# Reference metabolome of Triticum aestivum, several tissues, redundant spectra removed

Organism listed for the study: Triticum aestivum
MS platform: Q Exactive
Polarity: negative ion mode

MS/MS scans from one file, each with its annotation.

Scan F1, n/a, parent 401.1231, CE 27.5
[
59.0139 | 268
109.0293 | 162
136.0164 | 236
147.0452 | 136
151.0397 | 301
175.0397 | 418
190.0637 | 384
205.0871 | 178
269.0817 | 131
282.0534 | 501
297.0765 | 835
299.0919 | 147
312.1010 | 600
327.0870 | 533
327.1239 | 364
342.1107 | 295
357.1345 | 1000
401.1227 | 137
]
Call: Peaks explained: 357.1345 C20H21O6-, 327.0870 C18H15O6-, 297.0765 C17H13O5-, 175.0397 C10H7O3-. The ion is C21H21O8-.

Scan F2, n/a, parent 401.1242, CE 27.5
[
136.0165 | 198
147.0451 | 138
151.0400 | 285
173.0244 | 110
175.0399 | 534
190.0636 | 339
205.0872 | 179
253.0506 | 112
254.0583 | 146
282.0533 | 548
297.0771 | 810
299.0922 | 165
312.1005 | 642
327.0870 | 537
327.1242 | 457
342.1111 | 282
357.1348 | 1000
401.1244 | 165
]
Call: The ion is C21H21O8-.

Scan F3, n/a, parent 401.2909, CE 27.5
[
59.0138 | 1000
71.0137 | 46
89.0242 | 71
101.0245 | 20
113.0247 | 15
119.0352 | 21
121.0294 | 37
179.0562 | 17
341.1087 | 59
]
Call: The ion is C22H41O6-.

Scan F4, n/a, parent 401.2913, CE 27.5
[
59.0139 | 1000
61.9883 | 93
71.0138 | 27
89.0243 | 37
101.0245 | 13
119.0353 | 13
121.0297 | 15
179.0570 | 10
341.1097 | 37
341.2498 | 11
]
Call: The ion is C22H41O6-.

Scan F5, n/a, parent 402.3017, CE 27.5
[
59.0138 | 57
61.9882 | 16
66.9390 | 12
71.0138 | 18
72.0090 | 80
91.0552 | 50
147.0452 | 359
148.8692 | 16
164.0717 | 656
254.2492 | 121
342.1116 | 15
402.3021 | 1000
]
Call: [M-H]- of C25H41NO3: Phe-C16:0, CCCCCCCCCCCCCCCC(=O)NC(Cc1ccccc1)C(=O)O, or an isomer much like it.
Possible structures for C25H41NO3 [M-H]- (probability): Phe-C16:0, CCCCCCCCCCCCCCCC(=O)NC(Cc1ccccc1)C(=O)O 0.93 | not listed 0.07

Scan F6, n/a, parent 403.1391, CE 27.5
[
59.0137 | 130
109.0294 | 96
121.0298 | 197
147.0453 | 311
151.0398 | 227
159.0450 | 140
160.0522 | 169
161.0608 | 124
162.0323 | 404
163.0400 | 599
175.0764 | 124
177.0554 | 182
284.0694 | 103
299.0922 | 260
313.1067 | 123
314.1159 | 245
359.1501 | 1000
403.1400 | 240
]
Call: Fragment formulas: 359.1501 C20H23O6-, 299.0922 C17H15O5-, 163.0400 C9H7O3-, 147.0453 C9H7O2-. Ion C21H23O8-, likely [M-H]- of C21H24O8; structure open.

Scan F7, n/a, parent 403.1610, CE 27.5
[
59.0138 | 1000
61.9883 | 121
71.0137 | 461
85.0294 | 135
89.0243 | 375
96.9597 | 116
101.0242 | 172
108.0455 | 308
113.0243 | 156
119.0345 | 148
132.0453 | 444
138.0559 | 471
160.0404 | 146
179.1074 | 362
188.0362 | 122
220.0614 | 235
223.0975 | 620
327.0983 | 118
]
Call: The ion is C18H27O10-.

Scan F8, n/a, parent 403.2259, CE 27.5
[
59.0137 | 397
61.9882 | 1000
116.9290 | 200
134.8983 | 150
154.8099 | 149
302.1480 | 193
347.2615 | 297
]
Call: Not annotated.

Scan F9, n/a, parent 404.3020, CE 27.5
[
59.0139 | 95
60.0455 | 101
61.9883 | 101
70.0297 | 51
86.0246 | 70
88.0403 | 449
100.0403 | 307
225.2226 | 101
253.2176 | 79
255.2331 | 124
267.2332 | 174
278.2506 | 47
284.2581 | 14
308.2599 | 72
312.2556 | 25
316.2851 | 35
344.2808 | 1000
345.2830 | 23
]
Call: Main product ions: 344.2808 C19H38NO4-, 100.0403 C4H6NO2-, 88.0403 C3H6NO2-. The ion is C21H42NO6-.

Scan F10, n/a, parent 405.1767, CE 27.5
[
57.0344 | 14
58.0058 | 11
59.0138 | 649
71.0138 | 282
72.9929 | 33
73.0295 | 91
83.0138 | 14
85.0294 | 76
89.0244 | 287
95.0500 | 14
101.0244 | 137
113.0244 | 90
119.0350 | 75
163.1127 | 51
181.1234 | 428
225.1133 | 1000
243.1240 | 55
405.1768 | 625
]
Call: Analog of 12:4+3O fatty acyl hexoside (O=C(O)CC1CCC(=O)C1CC=CCCOC1OC(CO)C(O)C(O)C1O); mass difference +18.0106, +H2O. Ion formula C18H29O10-. The scaffold is a hypothesis.

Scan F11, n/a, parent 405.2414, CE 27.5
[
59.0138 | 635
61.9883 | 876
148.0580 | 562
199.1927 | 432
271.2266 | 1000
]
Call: No annotation.

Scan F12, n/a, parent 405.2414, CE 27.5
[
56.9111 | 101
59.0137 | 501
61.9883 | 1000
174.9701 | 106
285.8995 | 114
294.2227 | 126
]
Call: Not annotated.

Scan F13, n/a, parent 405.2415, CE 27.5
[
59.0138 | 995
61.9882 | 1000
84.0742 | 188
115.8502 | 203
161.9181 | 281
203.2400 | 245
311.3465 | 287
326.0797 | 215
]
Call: Unassigned.

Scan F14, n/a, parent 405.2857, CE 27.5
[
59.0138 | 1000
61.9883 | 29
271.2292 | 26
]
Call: The ion is C21H41O7-.

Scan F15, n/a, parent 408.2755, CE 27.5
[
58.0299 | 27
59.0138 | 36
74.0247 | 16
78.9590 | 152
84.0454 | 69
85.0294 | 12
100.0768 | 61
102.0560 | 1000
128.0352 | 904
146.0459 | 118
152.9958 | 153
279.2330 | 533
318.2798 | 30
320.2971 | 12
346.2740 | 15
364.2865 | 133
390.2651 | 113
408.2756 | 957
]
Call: The ion is C23H38NO5-. Class: Carboxylic acids and derivatives.

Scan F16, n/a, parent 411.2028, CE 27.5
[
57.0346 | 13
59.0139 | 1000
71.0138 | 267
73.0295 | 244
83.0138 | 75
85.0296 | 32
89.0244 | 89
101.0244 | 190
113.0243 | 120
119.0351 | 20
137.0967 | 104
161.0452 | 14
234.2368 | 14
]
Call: Ion C21H31O8-, likely [M-H]- of C21H32O8; structure open.
Possible structures for C21H32O8 [M-H]- (probability): CC(=O)OCC1OC(OC(C)C=CC2C(C)=CC(=O)CC2(C)C)C(O)C(O)C1O 0.29 | CC(=O)OC1C(OC(C)C=CC2C(C)=CC(=O)CC2(C)C)OC(CO)C(O)C1O (in silico) 0.03 | not listed 0.68

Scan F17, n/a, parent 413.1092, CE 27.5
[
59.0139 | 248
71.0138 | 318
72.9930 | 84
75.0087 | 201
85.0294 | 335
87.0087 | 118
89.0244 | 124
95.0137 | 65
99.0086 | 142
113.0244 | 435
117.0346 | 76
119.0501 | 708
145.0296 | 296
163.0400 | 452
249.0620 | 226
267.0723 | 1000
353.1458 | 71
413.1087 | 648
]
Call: The ion is C18H21O11-.

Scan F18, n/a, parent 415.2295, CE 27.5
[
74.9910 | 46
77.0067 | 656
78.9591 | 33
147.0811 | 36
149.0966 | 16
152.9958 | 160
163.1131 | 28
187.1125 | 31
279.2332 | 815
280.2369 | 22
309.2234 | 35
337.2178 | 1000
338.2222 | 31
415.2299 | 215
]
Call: The ion is C25H35O3S-.

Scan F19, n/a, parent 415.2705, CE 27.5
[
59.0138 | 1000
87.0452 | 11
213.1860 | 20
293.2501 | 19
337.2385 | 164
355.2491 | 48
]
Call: The ion is C22H39O7-.

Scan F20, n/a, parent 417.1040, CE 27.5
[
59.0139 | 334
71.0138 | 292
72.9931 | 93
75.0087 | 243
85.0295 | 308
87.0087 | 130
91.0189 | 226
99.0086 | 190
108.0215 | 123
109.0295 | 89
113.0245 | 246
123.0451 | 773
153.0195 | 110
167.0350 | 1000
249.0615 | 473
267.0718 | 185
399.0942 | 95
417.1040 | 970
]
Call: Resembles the [M-H]- spectrum of 6-(3-benzoyloxy-2-hydroxypropoxy)-3,4,5-trihydroxyoxane-2-carboxylic acid (O=C(OCC(O)COC1OC(C(=O)O)C(O)C(O)C1O)c1ccccc1, m/z 371.0984); the precursor differs by +CH2O2. Ion C17H21O12-, neutral C17H22O12. The formula is firmer than the structure.

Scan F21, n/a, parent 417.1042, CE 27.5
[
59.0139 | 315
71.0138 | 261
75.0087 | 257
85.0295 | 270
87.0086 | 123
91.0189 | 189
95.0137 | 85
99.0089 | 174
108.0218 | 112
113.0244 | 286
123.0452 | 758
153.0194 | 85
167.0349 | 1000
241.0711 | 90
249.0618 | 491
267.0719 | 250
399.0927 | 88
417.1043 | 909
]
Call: Main product ions: 249.0618 C9H13O8-, 167.0349 C8H7O4-, 123.0452 C7H7O2-, 59.0139 C2H3O2-. The ion is C17H21O12-.

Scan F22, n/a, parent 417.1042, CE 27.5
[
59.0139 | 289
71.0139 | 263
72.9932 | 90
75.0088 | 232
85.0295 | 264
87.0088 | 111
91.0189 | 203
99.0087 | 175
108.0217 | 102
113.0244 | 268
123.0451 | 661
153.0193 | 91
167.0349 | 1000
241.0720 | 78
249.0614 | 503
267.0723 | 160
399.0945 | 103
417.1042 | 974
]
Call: Fragments: 249.0614 C9H13O8-, 167.0349 C8H7O4-, 113.0244 C5H5O3-, 59.0139 C2H3O2-. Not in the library, but it fragments like 6-(3-benzoyloxy-2-hydroxypropoxy)-3,4,5-trihydroxyoxane-2-carboxylic acid (O=C(OCC(O)COC1OC(C(=O)O)C(O)C(O)C1O)c1ccccc1) offset by +46.0055 = +CH2O2. Formula C17H22O12, [M-H]-. The link is tentative.

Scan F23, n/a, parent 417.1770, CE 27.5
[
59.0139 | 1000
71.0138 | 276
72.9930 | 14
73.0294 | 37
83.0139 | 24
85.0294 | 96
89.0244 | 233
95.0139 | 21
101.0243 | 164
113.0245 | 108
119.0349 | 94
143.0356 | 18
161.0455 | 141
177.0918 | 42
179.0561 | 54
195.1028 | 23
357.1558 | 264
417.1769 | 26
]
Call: The ion is C19H29O10-.

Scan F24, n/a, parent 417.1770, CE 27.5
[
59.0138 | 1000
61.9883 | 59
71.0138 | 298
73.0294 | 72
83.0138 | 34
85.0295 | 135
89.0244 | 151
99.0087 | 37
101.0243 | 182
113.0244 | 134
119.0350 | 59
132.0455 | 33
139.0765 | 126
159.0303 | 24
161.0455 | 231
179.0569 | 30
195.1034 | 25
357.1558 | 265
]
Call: Fragments: 357.1558 C17H25O8-, 161.0455 C6H9O5-, 71.0138 C3H3O2-, 59.0138 C2H3O2-. The ion is C19H29O10-.

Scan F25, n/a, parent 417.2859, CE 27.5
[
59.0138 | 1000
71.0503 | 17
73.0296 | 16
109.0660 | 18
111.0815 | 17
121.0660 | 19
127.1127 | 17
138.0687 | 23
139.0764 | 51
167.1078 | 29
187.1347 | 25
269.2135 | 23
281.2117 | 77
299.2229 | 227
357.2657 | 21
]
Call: Main product ions: 299.2229 C17H31O4-, 281.2117 C17H29O3-, 139.0764 C8H11O2-, 59.0138 C2H3O2-. Best ion formula, uncertain: C22H41O7-.

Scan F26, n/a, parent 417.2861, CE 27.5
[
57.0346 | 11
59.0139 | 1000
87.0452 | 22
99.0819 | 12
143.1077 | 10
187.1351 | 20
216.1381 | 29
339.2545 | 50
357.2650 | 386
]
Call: The ion is C22H41O7-.

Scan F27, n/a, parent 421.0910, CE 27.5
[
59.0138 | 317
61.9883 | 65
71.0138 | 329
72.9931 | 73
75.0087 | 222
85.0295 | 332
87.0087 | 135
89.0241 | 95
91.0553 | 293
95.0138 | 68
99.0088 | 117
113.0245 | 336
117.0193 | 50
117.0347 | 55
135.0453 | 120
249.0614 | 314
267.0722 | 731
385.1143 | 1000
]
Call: Fragment formulas: 385.1143 C17H21O10-, 267.0722 C9H15O9-, 113.0245 C5H5O3-, 85.0295 C4H5O2-, 71.0138 C3H3O2-, 59.0138 C2H3O2-. Ion C17H22ClO10-, likely [M+Cl]- of C17H22O10; structure open.
Possible structures for C17H22O10 [M+Cl]- (probability): O=C(Cc1ccccc1)OCC(O)COC1OC(C(=O)O)C(O)C(O)C1O (in silico) 0.09 | O=C(Cc1ccccc1)OCC(CO)OC1OC(C(=O)O)C(O)C(O)C1O (in silico) 0.05 | not listed 0.86

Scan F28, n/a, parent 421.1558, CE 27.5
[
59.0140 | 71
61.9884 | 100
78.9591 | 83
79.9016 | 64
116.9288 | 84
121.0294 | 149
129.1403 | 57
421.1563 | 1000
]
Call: No confident match or formula.

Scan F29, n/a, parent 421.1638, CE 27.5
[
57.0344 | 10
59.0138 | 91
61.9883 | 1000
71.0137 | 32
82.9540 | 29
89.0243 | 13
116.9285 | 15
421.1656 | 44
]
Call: No confident match or formula.
